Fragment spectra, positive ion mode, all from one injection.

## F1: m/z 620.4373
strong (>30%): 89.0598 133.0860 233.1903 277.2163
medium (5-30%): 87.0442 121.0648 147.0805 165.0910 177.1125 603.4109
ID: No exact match. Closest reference: Nonoxynol-9, CCCCCCCCCc1ccc(OCCOCCOCCOCCOCCOCCOCCOCCOCCO)cc1 ([M+NH4]+ 634.4525), shifted by -14.0157 (-CH2). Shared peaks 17, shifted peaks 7. That gives C32H58O10 ([M+NH4]+). Probably one CH2 fewer (demethylated form or lower homolog); the site is not known. The formula is firmer than the structure. Elutes at 10.4 min.
Peaks: m/z 87.0442 C4H7O2+; m/z 89.0598 C4H9O2+; m/z 121.0648 C8H9O+; m/z 133.0860 C6H13O3+; m/z 147.0805 C10H11O+; m/z 165.0910 C10H13O2+; m/z 177.1125 C8H17O4+; m/z 233.1903 C16H25O+; m/z 277.2163 C18H29O2+; m/z 603.4109 C32H59O10+ (NH3 lost)

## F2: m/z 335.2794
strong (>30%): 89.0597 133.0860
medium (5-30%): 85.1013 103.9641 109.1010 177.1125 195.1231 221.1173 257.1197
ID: Likely formula C18H38O5 ([M+H]+, ion C18H39O5+). Class: Organooxygen compounds. Estimated probability 0.96. Elutes at 10.4 min.
Peaks: m/z 85.1013 C6H13+; m/z 109.1010 C8H13+; m/z 195.1231 C8H19O5+
Structure candidates for C18H38O5 [M+H]+, most likely first: 2-[2-[2-(2-decoxyethoxy)ethoxy]ethoxy]ethanol, CCCCCCCCCCOCCOCCOCCOCCO (30%); 2-[2-[2-[2-(3-methylnonoxy)ethoxy]ethoxy]ethoxy]ethanol, CCCCCCC(C)CCOCCOCCOCCOCCO (7%); 2-[2-[2-[2-(8-methylnonoxy)ethoxy]ethoxy]ethoxy]ethanol, CC(C)CCCCCCCOCCOCCOCCOCCO (6%); 2-[2-[2-[2-(7-methylnonoxy)ethoxy]ethoxy]ethoxy]ethanol, CCC(C)CCCCCCOCCOCCOCCOCCO (3%); none of these (54%)

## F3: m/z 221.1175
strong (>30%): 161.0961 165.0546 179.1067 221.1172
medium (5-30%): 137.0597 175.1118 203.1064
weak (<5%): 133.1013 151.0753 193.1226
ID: Composition C13H17O3+; not identified further. Estimated probability 1.00. Elutes at 10.4 min.
Peaks: m/z 133.1013 C10H13+ (C3H4O3 lost); m/z 137.0597 C8H9O2+ (C5H8O lost); m/z 161.0961 C11H13O+ (C2H4O2 lost); m/z 165.0546 C9H9O3+ (C4H8 lost); m/z 175.1118 C12H15O+ (CH2O2 lost); m/z 179.1067 C11H15O2+ (C2H2O lost); m/z 203.1064 C13H15O2+ (H2O lost); m/z 221.1172 precursor

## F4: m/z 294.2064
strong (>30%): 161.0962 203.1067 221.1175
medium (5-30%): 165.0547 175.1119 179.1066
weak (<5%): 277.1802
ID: Composition C17H28NO3+; not identified further. Estimated probability 1.00. Elutes at 10.4 min.
Peaks: m/z 161.0962 C11H13O+; m/z 165.0547 C9H9O3+; m/z 175.1119 C12H15O+; m/z 179.1066 C11H15O2+; m/z 221.1175 C13H17O3+ (C4H11N lost)

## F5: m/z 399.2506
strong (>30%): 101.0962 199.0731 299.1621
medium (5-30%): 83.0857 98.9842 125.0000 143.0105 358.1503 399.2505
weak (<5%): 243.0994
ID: C18H39O7P, seen as [M+H]+. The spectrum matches Tri(butoxyethyl)phosphate, CCCCOCCOP(=O)(OCCOCCCC)OCCOCCCC (MSI level 2). Elutes at 10.5 min.
Peaks: m/z 83.0857 C6H11+; m/z 98.9842 H4O4P+; m/z 101.0962 C6H13O+ (*CCOCCCC); m/z 125.0000 C2H6O4P+; m/z 143.0105 C2H8O5P+; m/z 199.0731 C6H16O5P+; m/z 243.0994 C8H20O6P+; m/z 299.1621 C12H28O6P+ (*OP(=O)(OCCOCCCC)OCCOCCCC); m/z 399.2505 precursor

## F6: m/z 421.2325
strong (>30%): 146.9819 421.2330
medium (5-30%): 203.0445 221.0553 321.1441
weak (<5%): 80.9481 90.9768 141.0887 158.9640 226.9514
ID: Likely formula C18H39O7P ([M+Na]+, ion C18H39NaO7P+). Estimated probability 1.00. Elutes at 10.5 min.
Peaks: m/z 146.9819 C2H5NaO4P+; m/z 203.0445 C6H13NaO4P+; m/z 221.0553 C6H15NaO5P+; m/z 321.1441 C12H27NaO6P+; m/z 421.2330 precursor
Structure candidates for C18H39O7P [M+Na]+, most likely first: Tri(butoxyethyl)phosphate, CCCCOCCOP(=O)(OCCOCCCC)OCCOCCCC (17%); none of these (83%)

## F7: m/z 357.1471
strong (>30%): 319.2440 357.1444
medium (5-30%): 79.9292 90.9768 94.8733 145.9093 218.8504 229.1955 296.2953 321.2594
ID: No confident match or formula. Elutes at 10.5 min.

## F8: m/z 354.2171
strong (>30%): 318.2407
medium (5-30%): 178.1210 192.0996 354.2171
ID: Not annotated. Elutes at 10.5 min.

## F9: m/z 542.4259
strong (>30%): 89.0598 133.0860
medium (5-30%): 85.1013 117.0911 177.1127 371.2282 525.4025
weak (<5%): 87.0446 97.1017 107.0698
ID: Likely formula C27H56O9 ([M+NH4]+, ion C27H60NO9+). Class: Organooxygen compounds. Estimated probability 0.96. Elutes at 10.6 min.
Peaks: m/z 85.1013 C6H13+; m/z 87.0446 C4H7O2+; m/z 89.0598 C4H9O2+; m/z 97.1017 C7H13+; m/z 117.0911 C6H13O2+; m/z 133.0860 C6H13O3+; m/z 177.1127 C8H17O4+; m/z 371.2282 C16H35O9+
Structure candidates for C27H56O9 [M+NH4]+, most likely first: CCCCCCCCCCCOCCOCCOCCOCCOCCOCCOCCOCCO (18%); CCCCCCCCCC(C)OCCOCCOCCOCCOCCOCCOCCOCCO (in silico) (10%); CCCCCCCCC(CC)OCCOCCOCCOCCOCCOCCOCCOCCO (in silico) (4%); none of these (68%)

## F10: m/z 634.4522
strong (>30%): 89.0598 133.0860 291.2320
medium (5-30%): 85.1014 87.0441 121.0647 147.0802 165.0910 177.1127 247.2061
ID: Level 2: Nonoxynol-9 | C33H60O10 | [M+NH4]+ | O(CCO)CCOCCOCCOCCOCCOCCOCCOCCOc1ccc(CCCCCCCCC)cc1. Elutes at 10.7 min.
Peaks: m/z 85.1014 C6H13+ (*CCCCCC); m/z 87.0441 C4H7O2+; m/z 89.0598 C4H9O2+ (*CCOCCO); m/z 121.0647 C8H9O+; m/z 133.0860 C6H13O3+ (*CCOCCOCCO); m/z 147.0802 C10H11O+; m/z 165.0910 C10H13O2+; m/z 177.1127 C8H17O4+ (*CCOCCOCCOCCO); m/z 247.2061 C17H27O+ (*CCOc1ccc(CCCCCCCCC)cc1); m/z 291.2320 C19H31O2+ (*CCOCCOc1ccc(CCCCCCCCC)cc1)

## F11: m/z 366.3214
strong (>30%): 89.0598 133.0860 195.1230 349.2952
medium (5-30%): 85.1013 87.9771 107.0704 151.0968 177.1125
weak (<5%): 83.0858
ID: Likely formula C19H40O5 ([M+NH4]+, ion C19H44NO5+). Estimated probability 0.98. Elutes at 10.7 min.
Peaks: m/z 85.1013 C6H13+; m/z 107.0704 C4H11O3+; m/z 151.0968 C6H15O4+; m/z 195.1230 C8H19O5+; m/z 349.2952 C19H41O5+ (NH3 lost)
Structure candidates for C19H40O5 [M+NH4]+, most likely first: 2-[2-[2-(2-undecoxyethoxy)ethoxy]ethoxy]ethanol, CCCCCCCCCCCOCCOCCOCCOCCO (49%); none of these (51%)

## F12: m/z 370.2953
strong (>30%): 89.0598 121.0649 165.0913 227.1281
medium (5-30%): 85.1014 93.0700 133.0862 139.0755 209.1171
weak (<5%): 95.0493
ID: Likely formula C21H36O4 ([M+NH4]+, ion C21H40NO4+). Estimated probability 0.99. Elutes at 10.8 min.
Peaks: m/z 85.1014 C6H13+; m/z 93.0700 C7H9+; m/z 95.0493 C6H7O+; m/z 121.0649 C8H9O+; m/z 139.0755 C8H11O2+; m/z 165.0913 C10H13O2+; m/z 227.1281 C12H19O4+
Structure candidates for C21H36O4 [M+NH4]+, most likely first: CCCCCCC(C)(C)c1ccc(OCCOCCOCCO)cc1 (29%); none of these (71%)

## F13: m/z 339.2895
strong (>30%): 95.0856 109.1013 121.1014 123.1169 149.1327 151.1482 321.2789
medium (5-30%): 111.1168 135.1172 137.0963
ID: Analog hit: FA 18:2 | [M+H]+ | delta +58.0419 | +C3H6O. 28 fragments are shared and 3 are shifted. Formula C21H38O3, [M+H]+. The link is tentative. Elutes at 10.8 min.
Peaks: m/z 95.0856 C7H11+; m/z 109.1013 C8H13+; m/z 111.1168 C8H15+; m/z 121.1014 C9H13+; m/z 123.1169 C9H15+; m/z 135.1172 C10H15+; m/z 137.0963 C9H13O+; m/z 149.1327 C11H17+; m/z 151.1482 C11H19+; m/z 321.2789 C21H37O2+ (H2O lost)

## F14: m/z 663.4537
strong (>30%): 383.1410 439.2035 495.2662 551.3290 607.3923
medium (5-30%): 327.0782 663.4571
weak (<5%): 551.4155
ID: Neutral formula C42H63O4P ([M+H]+); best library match Tris(2,4-di-tert-butylphenyl)phosphate, SMILES CC(C)(C)c1ccc(OP(=O)(Oc2ccc(C(C)(C)C)cc2C(C)(C)C)Oc2ccc(C(C)(C)C)cc2C(C)(C)C)c(C(C)(C)C)c1. Elutes at 10.8 min.
Peaks: m/z 383.1410 C22H24O4P+; m/z 439.2035 C26H32O4P+; m/z 495.2662 C30H40O4P+; m/z 551.3290 C34H48O4P+; m/z 607.3923 C38H56O4P+ (C4H8 lost); m/z 663.4571 precursor

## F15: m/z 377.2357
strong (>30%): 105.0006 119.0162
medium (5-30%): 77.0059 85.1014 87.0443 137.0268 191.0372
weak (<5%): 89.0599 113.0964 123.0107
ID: Likely formula C19H36O5S ([M+H]+, ion C19H37O5S+). Estimated probability 0.92. Elutes at 10.8 min.
Peaks: m/z 77.0059 C2H5OS+; m/z 85.1014 C6H13+; m/z 87.0443 C4H7O2+; m/z 105.0006 C3H5O2S+; m/z 119.0162 C4H7O2S+; m/z 137.0268 C4H9O3S+; m/z 191.0372 C7H11O4S+

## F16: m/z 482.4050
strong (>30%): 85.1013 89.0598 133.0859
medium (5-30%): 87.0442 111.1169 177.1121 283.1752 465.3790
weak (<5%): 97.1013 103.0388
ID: Likely formula C25H52O7 ([M+NH4]+, ion C25H56NO7+). Class: Organooxygen compounds. Estimated probability 0.97. Elutes at 10.9 min.
Peaks: m/z 85.1013 C6H13+; m/z 87.0442 C4H7O2+; m/z 97.1013 C7H13+; m/z 103.0388 C4H7O3+; m/z 111.1169 C8H15+; m/z 283.1752 C12H27O7+; m/z 465.3790 C25H53O7+ (NH3 lost)
Structure candidates for C25H52O7 [M+NH4]+, most likely first: CCCCCCCCCCCCCOCCOCCOCCOCCOCCOCCO (30%); CC(C)CCCCCCCCCCOCCOCCOCCOCCOCCOCCO (9%); none of these (61%)

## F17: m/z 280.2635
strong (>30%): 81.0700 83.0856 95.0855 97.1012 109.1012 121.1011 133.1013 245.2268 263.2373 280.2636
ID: Composition C18H34NO+; not identified further. Estimated probability 0.99. Elutes at 10.9 min.
Peaks: m/z 81.0700 C6H9+; m/z 83.0856 C6H11+; m/z 95.0855 C7H11+; m/z 97.1012 C7H13+; m/z 109.1012 C8H13+; m/z 121.1011 C9H13+; m/z 133.1013 C10H13+; m/z 245.2268 C18H29+ (H2O + NH3 lost); m/z 263.2373 C18H31O+ (NH3 lost); m/z 280.2636 precursor

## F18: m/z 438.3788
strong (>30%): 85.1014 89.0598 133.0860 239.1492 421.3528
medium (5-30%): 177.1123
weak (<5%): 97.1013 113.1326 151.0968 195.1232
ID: Likely formula C23H48O6 ([M+NH4]+, ion C23H52NO6+). Estimated probability 0.99. Elutes at 10.9 min.
Peaks: m/z 85.1014 C6H13+; m/z 97.1013 C7H13+; m/z 113.1326 C8H17+; m/z 151.0968 C6H15O4+; m/z 195.1232 C8H19O5+; m/z 239.1492 C10H23O6+; m/z 421.3528 C23H49O6+ (NH3 lost)
Structure candidates for C23H48O6 [M+NH4]+, most likely first: 2-[2-[2-[2-(2-tridecoxyethoxy)ethoxy]ethoxy]ethoxy]ethanol, CCCCCCCCCCCCCOCCOCCOCCOCCOCCO (30%); none of these (70%)

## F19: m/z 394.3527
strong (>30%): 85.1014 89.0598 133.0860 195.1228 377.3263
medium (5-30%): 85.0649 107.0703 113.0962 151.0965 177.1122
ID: Likely formula C21H44O5 ([M+NH4]+, ion C21H48NO5+). Class: Organooxygen compounds. Estimated probability 0.98. Elutes at 10.9 min.
Peaks: m/z 85.0649 C5H9O+; m/z 85.1014 C6H13+; m/z 107.0703 C4H11O3+; m/z 113.0962 C7H13O+; m/z 151.0965 C6H15O4+; m/z 195.1228 C8H19O5+; m/z 377.3263 C21H45O5+ (NH3 lost)
Structure candidates for C21H44O5 [M+NH4]+, most likely first: 2-[2-[2-(2-tridecoxyethoxy)ethoxy]ethoxy]ethanol, CCCCCCCCCCCCCOCCOCCOCCOCCO (39%); 2-[2-[2-[2-(11-methyldodecoxy)ethoxy]ethoxy]ethoxy]ethanol, CC(C)CCCCCCCCCCOCCOCCOCCOCCO (11%); CCCCCCCCCC(C)CCOCCOCCOCCOCCO (in silico) (3%); none of these (47%)

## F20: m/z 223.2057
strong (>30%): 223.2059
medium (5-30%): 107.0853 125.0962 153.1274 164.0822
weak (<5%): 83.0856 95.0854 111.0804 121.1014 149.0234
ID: Likely formula C15H26O ([M+H]+, ion C15H27O+). Estimated probability 0.91. Elutes at 10.9 min.
Peaks: m/z 83.0856 C6H11+; m/z 95.0854 C7H11+; m/z 107.0853 C8H11+; m/z 111.0804 C7H11O+; m/z 121.1014 C9H13+; m/z 125.0962 C8H13O+ (C7H14 lost); m/z 153.1274 C10H17O+ (C5H10 lost); m/z 223.2059 precursor

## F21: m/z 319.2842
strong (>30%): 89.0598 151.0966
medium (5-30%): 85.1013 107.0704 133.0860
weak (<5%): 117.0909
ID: Level 3: C18H38O4 | [M+H]+ | Triethylene Glycol Monododecyl Ether or isomer | CCCCCCCCCCCCOCCOCCOCCO The spectrum does not place double bonds or branches. Elutes at 10.9 min.
Peaks: m/z 85.1013 C6H13+; m/z 107.0704 C4H11O3+; m/z 151.0966 C6H15O4+

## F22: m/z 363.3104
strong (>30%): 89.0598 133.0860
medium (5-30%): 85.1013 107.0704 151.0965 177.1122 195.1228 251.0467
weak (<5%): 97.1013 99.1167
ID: Composition C20H43O5+; not identified further. Estimated probability 1.00. Elutes at 10.9 min.
Peaks: m/z 85.1013 C6H13+; m/z 107.0704 C4H11O3+; m/z 151.0965 C6H15O4+; m/z 195.1228 C8H19O5+

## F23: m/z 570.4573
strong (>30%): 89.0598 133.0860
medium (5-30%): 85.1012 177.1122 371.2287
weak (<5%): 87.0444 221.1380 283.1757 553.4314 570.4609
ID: Level 3: related to the [M+NH4]+ ion of Polidocanol, CCCCCCCCCCCCOCCOCCOCCOCCOCCOCCOCCOCCOCCO, with -CH2O (-30.0106 Da). (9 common, 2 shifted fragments) That gives C29H60O9 ([M+NH4]+). The formula is firmer than the structure. Elutes at 11.0 min.
Peaks: m/z 85.1012 C6H13+; m/z 87.0444 C4H7O2+; m/z 89.0598 C4H9O2+; m/z 133.0860 C6H13O3+; m/z 177.1122 C8H17O4+; m/z 221.1380 C10H21O5+; m/z 283.1757 C12H27O7+; m/z 371.2287 C16H35O9+; m/z 553.4314 C29H61O9+ (NH3 lost); m/z 570.4609 precursor

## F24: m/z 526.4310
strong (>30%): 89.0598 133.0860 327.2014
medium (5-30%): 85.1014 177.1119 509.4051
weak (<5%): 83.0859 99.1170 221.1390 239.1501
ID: Likely formula C27H56O8 ([M+NH4]+, ion C27H60NO8+). Class: Organooxygen compounds. Estimated probability 0.98. Elutes at 11.0 min.
Peaks: m/z 85.1014 C6H13+; m/z 327.2014 C14H31O8+; m/z 509.4051 C27H57O8+ (NH3 lost)
Structure candidates for C27H56O8 [M+NH4]+, most likely first: CCCCCCCCCCCCCOCCOCCOCCOCCOCCOCCOCCO (19%); CCCCCCCCCCCC(C)OCCOCCOCCOCCOCCOCCOCCO (in silico) (10%); none of these (71%)

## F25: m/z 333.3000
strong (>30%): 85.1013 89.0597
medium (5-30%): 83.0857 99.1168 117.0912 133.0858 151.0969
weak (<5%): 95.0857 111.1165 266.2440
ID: Composition C19H41O4+; not identified further. Estimated probability 0.99. Elutes at 11.1 min.
Peaks: m/z 83.0857 C6H11+; m/z 85.1013 C6H13+; m/z 95.0857 C7H11+; m/z 99.1168 C7H15+; m/z 111.1165 C8H15+; m/z 117.0912 C6H13O2+; m/z 151.0969 C6H15O4+

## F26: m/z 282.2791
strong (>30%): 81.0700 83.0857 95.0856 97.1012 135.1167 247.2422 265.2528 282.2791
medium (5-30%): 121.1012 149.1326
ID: Composition C18H36NO+; not identified further. May be an in-source fragment. Estimated probability 1.00. Elutes at 11.2 min.
Peaks: m/z 81.0700 C6H9+; m/z 83.0857 C6H11+; m/z 95.0856 C7H11+; m/z 97.1012 C7H13+; m/z 121.1012 C9H13+; m/z 135.1167 C10H15+; m/z 149.1326 C11H17+; m/z 247.2422 C18H31+ (H2O + NH3 lost); m/z 265.2528 C18H33O+ (NH3 lost); m/z 282.2791 precursor

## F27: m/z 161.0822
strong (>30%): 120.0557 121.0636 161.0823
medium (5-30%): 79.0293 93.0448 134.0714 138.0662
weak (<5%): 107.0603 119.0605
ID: Composition C8H9N4+; not identified further. Estimated probability 1.00. Elutes at 11.3 min.
Peaks: m/z 79.0293 C4H3N2+ (C4H6N2 lost); m/z 93.0448 C5H5N2+ (C3H4N2 lost); m/z 120.0557 C6H6N3+ (C2H3N lost); m/z 121.0636 C6H7N3+•; m/z 134.0714 C7H8N3+ (HCN lost); m/z 161.0823 precursor

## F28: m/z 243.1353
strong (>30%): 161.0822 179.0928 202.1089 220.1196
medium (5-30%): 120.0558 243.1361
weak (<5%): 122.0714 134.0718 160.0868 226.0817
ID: Composition C12H15N6+; not identified further. This ion alone may not settle the call. Estimated probability 0.97. Elutes at 11.3 min.
Peaks: m/z 120.0558 C6H6N3+; m/z 161.0822 C8H9N4+ (C4H6N2 lost); m/z 202.1089 C10H12N5+ (C2H3N lost); m/z 243.1361 precursor

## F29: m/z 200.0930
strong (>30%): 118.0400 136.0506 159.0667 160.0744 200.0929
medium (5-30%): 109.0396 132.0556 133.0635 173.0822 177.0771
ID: Composition C10H10N5+; not identified further. Estimated probability 0.93. Elutes at 11.4 min.
Peaks: m/z 118.0400 C6H4N3+ (C4H6N2 lost); m/z 132.0556 C7H6N3+ (C3H4N2 lost); m/z 133.0635 C7H7N3+•; m/z 159.0667 C8H7N4+ (C2H3N lost); m/z 160.0744 C8H8N4+•; m/z 173.0822 C9H9N4+ (HCN lost); m/z 200.0929 precursor

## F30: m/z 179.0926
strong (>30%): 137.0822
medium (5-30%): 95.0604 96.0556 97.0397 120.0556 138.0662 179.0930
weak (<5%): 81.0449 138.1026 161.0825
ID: Composition C8H11N4O+; not identified further. Estimated probability 0.96. Elutes at 11.4 min.
Peaks: m/z 81.0449 C4H5N2+ (C4H6N2O lost); m/z 95.0604 C5H7N2+ (C3H4N2O lost); m/z 96.0556 C4H6N3+ (C4H5NO lost); m/z 97.0397 C4H5N2O+ (C4H6N2 lost); m/z 120.0556 C6H6N3+ (C2H5NO lost); m/z 137.0822 C6H9N4+ (C2H2O lost); m/z 138.0662 C6H8N3O+ (C2H3N lost); m/z 161.0825 C8H9N4+ (H2O lost); m/z 179.0930 precursor

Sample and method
Source given for the study: environmental samples
Mass spectrometer: Q Exactive
Preparation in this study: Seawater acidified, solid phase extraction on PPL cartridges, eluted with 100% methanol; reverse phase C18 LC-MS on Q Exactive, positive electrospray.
Extract: solid phase extraction (PPL), methanol
Material: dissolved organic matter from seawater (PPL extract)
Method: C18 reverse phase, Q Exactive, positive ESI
Data set: Lab ETNP 2017 and 2018
